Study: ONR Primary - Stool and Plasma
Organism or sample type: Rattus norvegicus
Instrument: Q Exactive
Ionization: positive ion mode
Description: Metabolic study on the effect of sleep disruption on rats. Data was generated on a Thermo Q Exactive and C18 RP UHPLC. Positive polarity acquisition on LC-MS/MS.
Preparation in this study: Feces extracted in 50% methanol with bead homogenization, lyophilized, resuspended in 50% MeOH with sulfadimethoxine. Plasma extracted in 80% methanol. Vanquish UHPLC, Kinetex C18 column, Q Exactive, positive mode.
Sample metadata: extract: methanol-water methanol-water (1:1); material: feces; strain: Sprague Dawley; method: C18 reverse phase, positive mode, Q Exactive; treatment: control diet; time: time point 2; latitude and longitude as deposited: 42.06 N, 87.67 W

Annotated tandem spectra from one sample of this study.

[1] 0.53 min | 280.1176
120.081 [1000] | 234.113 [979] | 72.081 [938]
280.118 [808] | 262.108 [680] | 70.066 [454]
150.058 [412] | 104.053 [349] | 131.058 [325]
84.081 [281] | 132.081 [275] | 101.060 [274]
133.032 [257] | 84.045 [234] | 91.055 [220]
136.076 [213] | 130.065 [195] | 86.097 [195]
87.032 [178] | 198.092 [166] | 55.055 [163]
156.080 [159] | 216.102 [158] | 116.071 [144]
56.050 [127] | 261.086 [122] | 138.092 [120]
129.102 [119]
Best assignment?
Ion formula C14H18NO5+; adduct and structure open. Class: Carboxylic acids and derivatives.
Peak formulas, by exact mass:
280.118 C14H18NO5+ precursor
262.108 C14H16NO4+ loss of H2O
234.113 C13H16NO3+ loss of CH2O2
216.102 C13H14NO2+ loss of CH2O2 + H2O
198.092 C13H12NO+ loss of CH6O4
156.080 C11H10N+
138.092 C8H12NO+
136.076 C8H10NO+
132.081 C9H10N+
130.065 C9H8N+
120.081 C8H10N+
116.071 C5H10NO2+
101.060 C5H9O2+
91.055 C7H7+
86.097 C5H12N+
84.081 C5H10N+
84.045 C4H6NO+
72.081 C4H10N+
70.066 C4H8N+
56.050 C3H6N+
55.055 C4H7+

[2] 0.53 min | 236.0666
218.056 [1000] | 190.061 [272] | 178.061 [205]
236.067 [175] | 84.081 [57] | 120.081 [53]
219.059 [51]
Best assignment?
C10H10N3O4+; most likely C10H9N3O4 as [M+H]+. No structure assigned.
Peak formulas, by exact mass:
236.067 C10H10N3O4+ precursor
218.056 C10H8N3O3+ loss of H2O
190.061 C9H8N3O2+ loss of CH2O2
178.061 C8H8N3O2+ loss of C2H2O2
120.081 C8H10N+

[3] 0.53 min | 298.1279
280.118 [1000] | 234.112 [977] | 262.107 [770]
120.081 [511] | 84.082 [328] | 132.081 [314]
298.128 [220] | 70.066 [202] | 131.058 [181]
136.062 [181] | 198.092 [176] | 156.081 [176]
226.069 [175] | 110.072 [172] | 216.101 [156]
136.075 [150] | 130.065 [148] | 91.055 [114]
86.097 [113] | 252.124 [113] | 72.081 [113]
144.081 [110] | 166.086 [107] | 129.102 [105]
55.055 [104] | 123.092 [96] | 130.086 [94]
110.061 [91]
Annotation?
C14H20NO6+; most likely C14H19NO6 as [M+H]+. No structure assigned.
Possible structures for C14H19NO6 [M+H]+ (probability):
O=C(O)C(Cc1ccccc1)NCC1(O)OCC(O)C1O (0.15)
O=C(O)C(Cc1ccccc1)NCC(=O)C(O)C(O)CO (0.13)
something else (0.72)
Peak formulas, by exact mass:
298.128 C14H20NO6+ precursor
280.118 C14H18NO5+ loss of H2O
252.124 C13H18NO4+ loss of CH2O2
234.112 C13H16NO3+ loss of CH2O2 + H2O
198.092 C13H12NO+
166.086 C9H12NO2+
156.081 C11H10N+
144.081 C10H10N+
136.075 C8H10NO+
132.081 C9H10N+
130.086 C6H12NO2+
130.065 C9H8N+
120.081 C8H10N+
110.061 C6H8NO+
91.055 C7H7+
86.097 C5H12N+
84.082 C5H10N+
72.081 C4H10N+
70.066 C4H8N+
55.055 C4H7+

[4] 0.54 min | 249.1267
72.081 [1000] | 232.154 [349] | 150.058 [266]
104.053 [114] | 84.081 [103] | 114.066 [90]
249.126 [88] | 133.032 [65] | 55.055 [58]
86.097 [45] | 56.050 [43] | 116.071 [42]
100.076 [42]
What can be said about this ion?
C10H21N2O3S+; most likely C10H20N2O3S as [M+H]+. No structure assigned. Class: Carboxylic acids and derivatives.
Possible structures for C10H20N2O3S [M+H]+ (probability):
CSCCC(NC(=O)C(N)C(C)C)C(=O)O (0.19)
something else (0.81)
Peak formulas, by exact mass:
249.126 C10H21N2O3S+ precursor
150.058 C5H12NO2S+ loss of C5H9NO
133.032 C5H9O2S+
116.071 C5H10NO2+
104.053 C4H10NS+
100.076 C5H10NO+
86.097 C5H12N+
84.081 C5H10N+
72.081 C4H10N+
56.050 C3H6N+
55.055 C4H7+

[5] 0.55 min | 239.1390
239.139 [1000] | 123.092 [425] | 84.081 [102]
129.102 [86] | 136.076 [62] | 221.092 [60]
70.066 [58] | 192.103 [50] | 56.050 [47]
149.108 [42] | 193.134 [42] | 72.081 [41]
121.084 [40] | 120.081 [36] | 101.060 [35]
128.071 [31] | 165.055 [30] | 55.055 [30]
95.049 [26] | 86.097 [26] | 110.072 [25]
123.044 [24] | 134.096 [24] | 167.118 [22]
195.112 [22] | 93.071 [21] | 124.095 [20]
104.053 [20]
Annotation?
Ion formula C12H19N2O3+; adduct and structure open.
Peak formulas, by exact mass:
239.139 C12H19N2O3+ precursor
193.134 C11H17N2O+ loss of CH2O2
192.103 C11H14NO2+ loss of CH5NO
167.118 C9H15N2O+ loss of C3H4O2
165.055 C9H9O3+ loss of C3H10N2
149.108 C9H13N2+ loss of C3H6O3
136.076 C8H10NO+
134.096 C9H12N+
129.102 C6H13N2O+
128.071 C6H10NO2+
123.092 C7H11N2+
123.044 C7H7O2+
120.081 C8H10N+
101.060 C5H9O2+
95.049 C6H7O+
93.071 C7H9+
86.097 C5H12N+
84.081 C5H10N+
72.081 C4H10N+
70.066 C4H8N+
56.050 C3H6N+
55.055 C4H7+

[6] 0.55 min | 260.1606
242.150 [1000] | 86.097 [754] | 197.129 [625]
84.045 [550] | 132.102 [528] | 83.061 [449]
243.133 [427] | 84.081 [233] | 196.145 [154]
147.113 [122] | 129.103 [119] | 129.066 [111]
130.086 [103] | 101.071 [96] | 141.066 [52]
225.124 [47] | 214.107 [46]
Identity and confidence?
C11H22N3O4+; most likely C11H21N3O4 as [M+H]+. No structure assigned. Class: Carboxylic acids and derivatives.
Possible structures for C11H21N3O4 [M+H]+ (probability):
Gln-Ile, CCC(C)C(NC(=O)C(N)CCC(N)=O)C(=O)O (0.10)
Gln-Leu, CC(C)CC(NC(=O)C(N)CCC(N)=O)C(=O)O (0.06)
something else (0.84)
Peak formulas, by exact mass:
242.150 C11H20N3O3+ loss of H2O
225.124 C11H17N2O3+ loss of H2O + NH3
214.107 C10H16NO4+ loss of CH6N2
197.129 C10H17N2O2+ loss of CH5NO2
196.145 C10H18N3O+ loss of CH2O2 + H2O
147.113 C6H15N2O2+
141.066 C6H9N2O2+
132.102 C6H14NO2+
130.086 C6H12NO2+
129.103 C6H13N2O+
129.066 C5H9N2O2+
101.071 C4H9N2O+
86.097 C5H12N+
84.081 C5H10N+
84.045 C4H6NO+
83.061 C4H7N2+

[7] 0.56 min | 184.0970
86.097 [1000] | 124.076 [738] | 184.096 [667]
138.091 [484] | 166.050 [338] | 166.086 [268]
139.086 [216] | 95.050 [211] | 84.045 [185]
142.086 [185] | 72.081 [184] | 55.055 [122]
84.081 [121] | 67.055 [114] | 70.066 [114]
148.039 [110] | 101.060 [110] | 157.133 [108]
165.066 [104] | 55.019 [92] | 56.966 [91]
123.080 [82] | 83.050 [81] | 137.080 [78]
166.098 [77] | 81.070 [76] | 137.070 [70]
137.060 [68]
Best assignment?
Ion formula C9H14NO3+; adduct and structure open. May be an in-source fragment.
Peak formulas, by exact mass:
184.096 C9H14NO3+ precursor
166.086 C9H12NO2+ loss of H2O
142.086 C7H12NO2+ loss of C2H2O
138.091 C8H12NO+ loss of CH2O2
137.060 C8H9O2+ loss of CH5NO
124.076 C7H10NO+ loss of C2H4O2
123.080 C8H11O+ loss of CH3NO2
101.060 C5H9O2+ loss of C4H5NO
95.050 C6H7O+ loss of C3H7NO2
86.097 C5H12N+ loss of C4H2O3
84.081 C5H10N+
84.045 C4H6NO+
83.050 C5H7O+
81.070 C6H9+
72.081 C4H10N+
70.066 C4H8N+
67.055 C5H7+
55.055 C4H7+
55.019 C3H3O+

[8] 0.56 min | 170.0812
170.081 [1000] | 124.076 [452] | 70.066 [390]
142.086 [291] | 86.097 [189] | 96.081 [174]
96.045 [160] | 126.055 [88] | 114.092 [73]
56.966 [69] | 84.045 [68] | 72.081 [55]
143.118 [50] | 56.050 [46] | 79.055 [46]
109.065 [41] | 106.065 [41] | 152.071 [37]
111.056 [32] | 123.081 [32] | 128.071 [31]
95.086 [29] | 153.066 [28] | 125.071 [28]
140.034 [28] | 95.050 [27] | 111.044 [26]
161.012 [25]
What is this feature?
Ion formula C8H12NO3+; adduct and structure open.
Peak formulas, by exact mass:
170.081 C8H12NO3+ precursor
152.071 C8H10NO2+ loss of H2O
142.086 C7H12NO2+ loss of CO
140.034 C6H6NO3+ loss of C2H6
128.071 C6H10NO2+ loss of C2H2O
126.055 C6H8NO2+ loss of C2H4O
124.076 C7H10NO+ loss of CH2O2
114.092 C6H12NO+ loss of C2O2
111.044 C6H7O2+ loss of C2H5NO
109.065 C7H9O+ loss of CH3NO2
106.065 C7H8N+ loss of CH2O2 + H2O
96.081 C6H10N+ loss of C2H2O3
96.045 C5H6NO+ loss of C3H6O2
95.086 C7H11+ loss of CHNO3
95.050 C6H7O+ loss of C2H5NO2
86.097 C5H12N+ loss of C3O3
84.045 C4H6NO+ loss of C4H6O2
79.055 C6H7+ loss of C2H5NO3
72.081 C4H10N+ loss of C4H2O3
70.066 C4H8N+
56.050 C3H6N+

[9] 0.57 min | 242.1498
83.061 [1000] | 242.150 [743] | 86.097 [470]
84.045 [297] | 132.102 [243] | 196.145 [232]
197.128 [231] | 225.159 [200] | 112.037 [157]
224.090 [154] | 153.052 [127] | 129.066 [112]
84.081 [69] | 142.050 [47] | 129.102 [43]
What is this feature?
Ion formula C11H20N3O3+; adduct and structure open. Class: Carboxylic acids and derivatives.
Peak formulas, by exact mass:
242.150 C11H20N3O3+ precursor
197.128 C10H17N2O2+ loss of CH3NO
196.145 C10H18N3O+ loss of CH2O2
142.050 C6H8NO3+
132.102 C6H14NO2+
129.102 C6H13N2O+
129.066 C5H9N2O2+
86.097 C5H12N+
84.081 C5H10N+
84.045 C4H6NO+
83.061 C4H7N2+

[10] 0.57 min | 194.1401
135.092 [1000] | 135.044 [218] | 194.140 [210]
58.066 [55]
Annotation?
C9H16N5+; most likely C9H15N5 as [M+H]+. No structure assigned.
Peak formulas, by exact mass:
194.140 C9H16N5+ precursor
135.092 C8H11N2+ loss of CH5N3
58.066 C3H8N+

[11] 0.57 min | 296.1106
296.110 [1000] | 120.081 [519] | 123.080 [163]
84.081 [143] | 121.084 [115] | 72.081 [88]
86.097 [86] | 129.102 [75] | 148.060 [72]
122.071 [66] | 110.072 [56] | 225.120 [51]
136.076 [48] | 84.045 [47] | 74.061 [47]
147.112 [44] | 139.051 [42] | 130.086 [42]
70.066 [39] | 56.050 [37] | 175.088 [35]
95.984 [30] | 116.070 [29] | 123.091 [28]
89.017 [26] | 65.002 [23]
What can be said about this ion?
Ion formula C12H19NNaO6+; adduct and structure open. Another ion of the same compound would help confirm this.
Peak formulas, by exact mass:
296.110 C12H19NNaO6+ precursor
148.060 C5H10NO4+
136.076 C8H10NO+
130.086 C6H12NO2+
120.081 C8H10N+
116.070 C5H10NO2+
86.097 C5H12N+
84.081 C5H10N+
84.045 C4H6NO+
74.061 C3H8NO+
72.081 C4H10N+
70.066 C4H8N+
65.002 C4HO+
56.050 C3H6N+

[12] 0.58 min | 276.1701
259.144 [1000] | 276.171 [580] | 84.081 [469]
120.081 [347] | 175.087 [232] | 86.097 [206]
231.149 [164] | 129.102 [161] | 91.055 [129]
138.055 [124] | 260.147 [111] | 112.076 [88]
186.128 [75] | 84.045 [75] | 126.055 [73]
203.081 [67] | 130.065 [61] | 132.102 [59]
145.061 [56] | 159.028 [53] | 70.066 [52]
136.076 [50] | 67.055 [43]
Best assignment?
Ion formula C15H22N3O2+; adduct and structure open. Class: Carboxylic acids and derivatives.
Possible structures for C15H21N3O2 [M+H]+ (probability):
3-(4-aminobutyl)-6-benzylpiperazine-2,5-dione, NCCCCC1NC(=O)C(Cc2ccccc2)NC1=O (0.41)
something else (0.59)
Peak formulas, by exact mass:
276.171 C15H22N3O2+ precursor
259.144 C15H19N2O2+ loss of NH3
231.149 C14H19N2O+ loss of CH3NO
203.081 C11H11N2O2+ loss of C4H11N
186.128 C13H16N+ loss of C2H6N2O2
175.087 C10H11N2O+
138.055 C7H8NO2+
136.076 C8H10NO+
132.102 C6H14NO2+
130.065 C9H8N+
129.102 C6H13N2O+
126.055 C6H8NO2+
120.081 C8H10N+
112.076 C6H10NO+
91.055 C7H7+
86.097 C5H12N+
84.081 C5H10N+
84.045 C4H6NO+
70.066 C4H8N+
67.055 C5H7+

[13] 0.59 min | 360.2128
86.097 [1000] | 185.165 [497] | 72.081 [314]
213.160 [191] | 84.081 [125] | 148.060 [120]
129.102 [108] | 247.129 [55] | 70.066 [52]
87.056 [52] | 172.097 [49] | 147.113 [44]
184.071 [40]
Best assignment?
C16H30N3O6+; most likely C16H29N3O6 as [M+H]+. No structure assigned.
Possible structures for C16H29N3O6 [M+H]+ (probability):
Ile-Val-Glu, CCC(C)C(N)C(=O)NC(C(=O)NC(CCC(=O)O)C(=O)O)C(C)C (0.48)
Leu-Val-Glu, CC(C)CC(N)C(=O)NC(C(=O)NC(CCC(=O)O)C(=O)O)C(C)C (0.06)
Val-Ile-Glu, CCC(C)C(NC(=O)C(N)C(C)C)C(=O)NC(CCC(=O)O)C(=O)O (0.04)
something else (0.42)
Peak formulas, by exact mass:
247.129 C10H19N2O5+
213.160 C11H21N2O2+
185.165 C10H21N2O+
184.071 C7H10N3O3+
172.097 C8H14NO3+
148.060 C5H10NO4+
147.113 C6H15N2O2+
129.102 C6H13N2O+
87.056 C3H7N2O+
86.097 C5H12N+
84.081 C5H10N+
72.081 C4H10N+
70.066 C4H8N+

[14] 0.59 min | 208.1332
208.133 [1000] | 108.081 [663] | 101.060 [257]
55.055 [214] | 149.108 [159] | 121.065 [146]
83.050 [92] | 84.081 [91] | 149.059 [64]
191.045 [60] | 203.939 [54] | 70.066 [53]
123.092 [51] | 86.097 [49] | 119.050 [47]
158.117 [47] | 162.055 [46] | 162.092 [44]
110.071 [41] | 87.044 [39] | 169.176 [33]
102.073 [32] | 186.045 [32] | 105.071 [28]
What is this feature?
Ion formula C12H18NO2+; adduct and structure open.
Peak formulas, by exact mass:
208.133 C12H18NO2+ precursor
162.092 C10H12NO+ loss of C2H6O
149.059 C9H9O2+ loss of C3H9N
121.065 C8H9O+ loss of C4H9NO
119.050 C8H7O+ loss of C4H11NO
108.081 C7H10N+
101.060 C5H9O2+
87.044 C4H7O2+
86.097 C5H12N+
84.081 C5H10N+
83.050 C5H7O+
70.066 C4H8N+
55.055 C4H7+

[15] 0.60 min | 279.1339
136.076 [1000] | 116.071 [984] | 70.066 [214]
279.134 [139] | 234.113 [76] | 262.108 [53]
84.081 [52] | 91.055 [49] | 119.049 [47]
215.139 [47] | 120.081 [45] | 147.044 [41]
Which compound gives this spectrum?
tyrosyl-proline, C14H18N2O4, [M+H]+, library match (level 2). SMILES NC(Cc1ccc(O)cc1)C(=O)N1CCCC1C(=O)O. Compound class: Organic acids and derivatives / Carboxylic acids and derivatives.
Peak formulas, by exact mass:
279.134 C14H19N2O4+ precursor
262.108 C14H16NO4+ loss of NH3
234.113 C13H16NO3+ loss of CH3NO
147.044 C9H7O2+
136.076 C8H10NO+ tyrosine immonium
120.081 C8H10N+ phenylalanine immonium
119.049 C8H7O+
116.071 C5H10NO2+ (*N1CCCC1C(=O)O)
91.055 C7H7+ benzyl/tropylium
84.081 C5H10N+
70.066 C4H8N+ pyrrolinium (proline/pyrrolidine immonium)

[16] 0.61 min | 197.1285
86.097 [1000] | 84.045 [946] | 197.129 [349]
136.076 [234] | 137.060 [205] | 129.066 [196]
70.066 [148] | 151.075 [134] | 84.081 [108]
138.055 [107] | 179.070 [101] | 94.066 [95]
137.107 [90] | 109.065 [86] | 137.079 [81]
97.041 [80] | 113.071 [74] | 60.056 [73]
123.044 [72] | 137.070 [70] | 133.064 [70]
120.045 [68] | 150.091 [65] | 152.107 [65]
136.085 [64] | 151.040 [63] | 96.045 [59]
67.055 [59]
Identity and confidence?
Ion formula C10H17N2O2+; adduct and structure open. May be an in-source fragment.
Peak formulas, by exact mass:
197.129 C10H17N2O2+ precursor
152.107 C9H14NO+ loss of CH3NO
151.075 C9H11O2+ loss of CH6N2
150.091 C9H12NO+ loss of CH5NO
138.055 C7H8NO2+ loss of C3H9N
137.107 C8H13N2+ loss of C2H4O2
137.060 C8H9O2+ loss of C2H8N2
136.076 C8H10NO+ loss of C2H7NO
133.064 C9H9O+ loss of CH8N2O
129.066 C5H9N2O2+ loss of C5H8
123.044 C7H7O2+ loss of C3H10N2
120.045 C7H6NO+ loss of C3H11NO
113.071 C5H9N2O+ loss of C5H8O
109.065 C7H9O+ loss of C3H8N2O
97.041 C4H5N2O+
96.045 C5H6NO+
94.066 C6H8N+
86.097 C5H12N+
84.081 C5H10N+
84.045 C4H6NO+
70.066 C4H8N+
67.055 C5H7+

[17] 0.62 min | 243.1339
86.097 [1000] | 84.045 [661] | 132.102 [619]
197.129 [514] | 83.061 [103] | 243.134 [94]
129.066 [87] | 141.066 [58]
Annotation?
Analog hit: Pyroglutamylvaline | CC(C)C(NC(=O)C1CCC(=O)N1)C(=O)O | [M+H]+ | delta +14.0157 | +CH2. Ion C11H19N2O4+, neutral C11H18N2O4. Most simply one more CH2 (methylated form or homolog), position undetermined. Treat the relationship as a lead only.
Peak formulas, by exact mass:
243.134 C11H19N2O4+ precursor
197.129 C10H17N2O2+ loss of CH2O2
132.102 C6H14NO2+
129.066 C5H9N2O2+
86.097 C5H12N+
84.045 C4H6NO+

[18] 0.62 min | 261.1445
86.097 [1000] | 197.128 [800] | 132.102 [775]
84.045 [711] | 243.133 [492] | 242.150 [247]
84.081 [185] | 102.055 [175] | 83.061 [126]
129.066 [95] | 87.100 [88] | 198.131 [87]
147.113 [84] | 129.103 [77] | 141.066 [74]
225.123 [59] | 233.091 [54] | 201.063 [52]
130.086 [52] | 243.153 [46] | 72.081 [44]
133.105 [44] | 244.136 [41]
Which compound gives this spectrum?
C11H21N2O5+; most likely C11H20N2O5 as [M+H]+. No structure assigned. Class: Carboxylic acids and derivatives.
Possible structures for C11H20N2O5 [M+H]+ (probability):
glutamylisoleucine, CCC(C)C(NC(=O)C(N)CCC(=O)O)C(=O)O (0.43)
Glu-Leu, CC(C)CC(NC(=O)C(N)CCC(=O)O)C(=O)O (0.03)
gamma-Glu-Ile, CCC(C)C(NC(=O)CCC(N)C(=O)O)C(=O)O (0.03)
something else (0.51)
Peak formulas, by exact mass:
225.123 C11H17N2O3+ loss of 2 H2O
197.128 C10H17N2O2+ loss of CH2O2 + H2O
147.113 C6H15N2O2+
141.066 C6H9N2O2+
132.102 C6H14NO2+
130.086 C6H12NO2+
129.103 C6H13N2O+
129.066 C5H9N2O2+
102.055 C4H8NO2+
86.097 C5H12N+
84.081 C5H10N+
84.045 C4H6NO+
83.061 C4H7N2+
72.081 C4H10N+

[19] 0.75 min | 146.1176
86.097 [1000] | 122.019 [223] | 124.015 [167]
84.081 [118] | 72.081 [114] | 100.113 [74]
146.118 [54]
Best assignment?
Ion formula C7H16NO2+; adduct and structure open. Class: Carboxylic acids and derivatives.
Peak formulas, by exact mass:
146.118 C7H16NO2+ precursor
100.113 C6H14N+ loss of CH2O2
86.097 C5H12N+ loss of C2H4O2
84.081 C5H10N+ loss of C2H6O2
72.081 C4H10N+ loss of C3H6O2

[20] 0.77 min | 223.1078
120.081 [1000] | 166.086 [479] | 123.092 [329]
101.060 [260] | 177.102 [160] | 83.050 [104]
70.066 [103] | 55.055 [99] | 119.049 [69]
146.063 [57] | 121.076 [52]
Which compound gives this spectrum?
C11H14N2O3, [M+H]+: Glycyl-L-phenylalanine or an isomer (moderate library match). NCC(=O)NC(Cc1ccccc1)C(=O)O. Compound class: Carboxylic acids and derivatives.
Peak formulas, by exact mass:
177.102 C10H13N2O+ loss of CH2O2
166.086 C9H12NO2+ loss of C2H3NO
120.081 C8H10N+
119.049 C8H7O+
101.060 C5H9O2+
70.066 C4H8N+
55.055 C4H7+

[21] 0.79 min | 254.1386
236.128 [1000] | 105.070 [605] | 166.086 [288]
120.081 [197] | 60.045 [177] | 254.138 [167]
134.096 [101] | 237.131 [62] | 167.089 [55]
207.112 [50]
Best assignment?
C13H20NO4+; most likely C13H19NO4 as [M+H]+. No structure assigned.
Peak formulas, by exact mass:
254.138 C13H20NO4+ precursor
236.128 C13H18NO3+ loss of H2O
166.086 C9H12NO2+ loss of C4H8O2
134.096 C9H12N+
120.081 C8H10N+
105.070 C8H9+
60.045 C2H6NO+

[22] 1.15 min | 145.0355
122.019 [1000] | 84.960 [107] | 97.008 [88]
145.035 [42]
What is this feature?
Not annotated.
